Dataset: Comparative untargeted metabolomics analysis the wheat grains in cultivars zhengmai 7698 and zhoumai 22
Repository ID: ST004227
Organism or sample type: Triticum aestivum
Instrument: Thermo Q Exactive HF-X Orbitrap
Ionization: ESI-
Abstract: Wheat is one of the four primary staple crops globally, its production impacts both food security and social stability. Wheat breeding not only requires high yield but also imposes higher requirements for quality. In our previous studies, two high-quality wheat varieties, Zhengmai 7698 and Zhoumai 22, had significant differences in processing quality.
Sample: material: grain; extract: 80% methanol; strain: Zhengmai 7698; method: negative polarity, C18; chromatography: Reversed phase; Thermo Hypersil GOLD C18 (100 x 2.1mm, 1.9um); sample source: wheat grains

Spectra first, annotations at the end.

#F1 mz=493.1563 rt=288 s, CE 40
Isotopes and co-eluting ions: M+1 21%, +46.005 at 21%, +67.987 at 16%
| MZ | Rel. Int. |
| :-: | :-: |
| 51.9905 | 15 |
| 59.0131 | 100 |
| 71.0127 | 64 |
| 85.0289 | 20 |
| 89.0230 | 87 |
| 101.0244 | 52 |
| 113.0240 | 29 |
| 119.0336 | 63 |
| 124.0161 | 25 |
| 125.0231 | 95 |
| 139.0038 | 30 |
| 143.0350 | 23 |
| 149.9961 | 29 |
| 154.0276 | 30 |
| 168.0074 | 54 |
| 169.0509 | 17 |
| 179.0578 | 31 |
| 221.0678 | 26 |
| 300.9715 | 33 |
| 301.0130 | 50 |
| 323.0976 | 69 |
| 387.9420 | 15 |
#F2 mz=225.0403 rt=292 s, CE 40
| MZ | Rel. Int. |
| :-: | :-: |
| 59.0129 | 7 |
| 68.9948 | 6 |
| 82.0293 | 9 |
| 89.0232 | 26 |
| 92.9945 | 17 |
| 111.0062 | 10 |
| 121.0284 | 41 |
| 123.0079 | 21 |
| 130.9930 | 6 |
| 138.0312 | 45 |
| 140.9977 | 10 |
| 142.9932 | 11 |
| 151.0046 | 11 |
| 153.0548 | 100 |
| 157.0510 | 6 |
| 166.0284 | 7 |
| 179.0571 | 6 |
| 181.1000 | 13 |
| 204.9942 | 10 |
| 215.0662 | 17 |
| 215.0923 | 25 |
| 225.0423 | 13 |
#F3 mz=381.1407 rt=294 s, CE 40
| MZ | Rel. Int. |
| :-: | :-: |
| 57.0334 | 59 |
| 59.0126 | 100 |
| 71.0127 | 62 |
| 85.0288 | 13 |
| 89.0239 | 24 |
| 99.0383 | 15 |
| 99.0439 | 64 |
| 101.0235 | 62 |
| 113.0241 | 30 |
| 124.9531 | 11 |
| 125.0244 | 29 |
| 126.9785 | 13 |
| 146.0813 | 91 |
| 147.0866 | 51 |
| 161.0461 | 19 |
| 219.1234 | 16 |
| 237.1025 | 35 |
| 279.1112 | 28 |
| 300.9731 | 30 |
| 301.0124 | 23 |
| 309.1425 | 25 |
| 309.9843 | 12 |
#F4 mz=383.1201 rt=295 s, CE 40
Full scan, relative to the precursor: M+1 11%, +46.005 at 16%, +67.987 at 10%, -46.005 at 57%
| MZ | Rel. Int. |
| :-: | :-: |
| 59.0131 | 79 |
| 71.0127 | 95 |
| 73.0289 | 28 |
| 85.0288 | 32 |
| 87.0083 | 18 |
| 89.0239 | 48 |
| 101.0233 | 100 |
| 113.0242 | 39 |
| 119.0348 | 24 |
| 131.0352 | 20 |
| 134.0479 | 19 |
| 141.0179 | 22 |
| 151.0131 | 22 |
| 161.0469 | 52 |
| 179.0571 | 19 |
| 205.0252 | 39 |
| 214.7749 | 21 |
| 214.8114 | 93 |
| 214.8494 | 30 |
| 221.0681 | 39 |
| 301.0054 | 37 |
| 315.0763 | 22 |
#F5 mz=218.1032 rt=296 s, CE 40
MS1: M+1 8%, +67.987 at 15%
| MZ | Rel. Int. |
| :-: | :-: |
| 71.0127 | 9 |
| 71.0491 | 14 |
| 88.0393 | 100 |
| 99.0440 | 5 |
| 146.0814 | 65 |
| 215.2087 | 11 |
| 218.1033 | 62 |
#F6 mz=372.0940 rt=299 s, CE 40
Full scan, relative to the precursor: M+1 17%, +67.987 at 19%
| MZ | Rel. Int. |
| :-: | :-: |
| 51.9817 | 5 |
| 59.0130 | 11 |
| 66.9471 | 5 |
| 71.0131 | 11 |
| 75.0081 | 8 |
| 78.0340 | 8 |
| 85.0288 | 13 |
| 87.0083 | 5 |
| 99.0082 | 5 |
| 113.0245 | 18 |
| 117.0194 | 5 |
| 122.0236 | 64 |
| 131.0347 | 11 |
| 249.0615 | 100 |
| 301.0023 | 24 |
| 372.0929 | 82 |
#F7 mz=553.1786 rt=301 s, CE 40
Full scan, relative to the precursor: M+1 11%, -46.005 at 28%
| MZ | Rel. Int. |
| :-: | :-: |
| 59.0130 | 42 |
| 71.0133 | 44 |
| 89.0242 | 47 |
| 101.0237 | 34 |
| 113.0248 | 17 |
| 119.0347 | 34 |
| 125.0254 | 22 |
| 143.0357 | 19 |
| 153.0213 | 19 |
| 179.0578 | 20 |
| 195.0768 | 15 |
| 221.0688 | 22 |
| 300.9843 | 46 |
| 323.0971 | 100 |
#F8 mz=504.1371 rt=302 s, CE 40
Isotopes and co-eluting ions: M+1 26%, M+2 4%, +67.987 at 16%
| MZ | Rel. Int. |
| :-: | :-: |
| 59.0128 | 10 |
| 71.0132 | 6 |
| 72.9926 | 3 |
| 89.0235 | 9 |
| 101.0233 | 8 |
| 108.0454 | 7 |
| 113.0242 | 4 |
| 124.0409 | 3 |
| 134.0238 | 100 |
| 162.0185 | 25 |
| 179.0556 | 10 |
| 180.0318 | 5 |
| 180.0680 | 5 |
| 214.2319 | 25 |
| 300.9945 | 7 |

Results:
F1 (493.1563): C20H29O14-; most likely C20H30O14 as [M-H]-. No structure assigned.
Peak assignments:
  m/z 59.0131 C2H3O2-
  m/z 71.0127 C3H3O2-
  m/z 85.0289 C4H5O2-
  m/z 89.0230 C3H5O3-
  m/z 101.0244 C4H5O3-
  m/z 113.0240 C5H5O3-
  m/z 119.0336 C4H7O4-
  m/z 124.0161 C6H4O3-•
  m/z 125.0231 C6H5O3-
F2 (225.0403): Composition C10H9O6-; not identified further.
Peak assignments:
  m/z 59.0129 C2H3O2-
  m/z 89.0232 C3H5O3-
  m/z 121.0284 C7H5O2-
  m/z 138.0312 C7H6O3-•
  m/z 153.0548 C8H9O3- loss of C2O3
F3 (381.1407): Composition C15H25O11-; not identified further.
Peak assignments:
  m/z 57.0334 C3H5O-
  m/z 59.0126 C2H3O2-
  m/z 71.0127 C3H3O2-
  m/z 85.0288 C4H5O2-
  m/z 89.0239 C3H5O3-
  m/z 99.0439 C5H7O2-
  m/z 101.0235 C4H5O3-
  m/z 113.0241 C5H5O3-
  m/z 125.0244 C6H5O3-
F4 (383.1201): Composition C14H23O12-; not identified further.
Peak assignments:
  m/z 59.0131 C2H3O2-
  m/z 71.0127 C3H3O2-
  m/z 73.0289 C3H5O2-
  m/z 85.0288 C4H5O2-
  m/z 87.0083 C3H3O3-
  m/z 89.0239 C3H5O3-
  m/z 101.0233 C4H5O3-
  m/z 113.0242 C5H5O3-
  m/z 119.0348 C4H7O4-
  m/z 141.0179 C6H5O4-
F5 (218.1032): C9H17NO5, seen as [M-H]-. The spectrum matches pantothenic acid, OC(=O)CCNC(=O)C(O)C(C)(C)CO (MSI level 2).
Peak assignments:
  m/z 71.0127 C3H3O2-
  m/z 71.0491 C4H7O- (*C(C)(C)CO)
  m/z 88.0393 C3H6NO2-
  m/z 99.0440 C5H7O2-
  m/z 146.0814 C6H12NO3- (*NC(=O)C(O)C(C)(C)CO)
  m/z 218.1033 precursor
F6 (372.0940): Composition C15H18NO10-; not identified further. Likely class: Organooxygen compounds.
Peak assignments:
  m/z 59.0130 C2H3O2-
  m/z 71.0131 C3H3O2-
  m/z 75.0081 C2H3O3-
  m/z 78.0340 C5H4N-
  m/z 85.0288 C4H5O2-
  m/z 87.0083 C3H3O3-
  m/z 99.0082 C4H3O3-
  m/z 113.0245 C5H5O3-
  m/z 117.0194 C4H5O4-
  m/z 122.0236 C6H4NO2-
  m/z 131.0347 C5H7O4-
  m/z 249.0615 C12H11NO5-•
  m/z 372.0929 precursor
F7 (553.1786): Composition C22H33O16-; not identified further.
Peak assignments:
  m/z 59.0130 C2H3O2-
  m/z 71.0133 C3H3O2-
  m/z 89.0242 C3H5O3-
  m/z 101.0237 C4H5O3-
  m/z 119.0347 C4H7O4-
  m/z 323.0971 C12H19O10-
F8 (504.1371): [M-H]- of C20H27NO14: DIBOA + O-Hex-Hex, O=C1C(OC2OC(CO)C(OC3OC(CO)C(O)C(O)C3O)C(O)C2O)Oc2ccccc2N1O, or an isomer much like it. Likely class: Benzoxazines.
Peak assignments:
  m/z 59.0128 C2H3O2-
  m/z 71.0132 C3H3O2-
  m/z 89.0235 C3H5O3-
  m/z 101.0233 C4H5O3-
  m/z 108.0454 C6H6NO-
  m/z 134.0238 C7H4NO2-
  m/z 179.0556 C6H11O6-
Structure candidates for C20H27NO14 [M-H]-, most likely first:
  13% DIBOA + O-Hex-Hex, O=C1C(OC2OC(CO)C(OC3OC(CO)C(O)C(O)C3O)C(O)C2O)Oc2ccccc2N1O
  6% O=C1C(OC2OC(CO)C(O)C(OC3OC(CO)C(O)C(O)C3O)C2O)Oc2ccccc2N1O (in silico)
  81% none of these
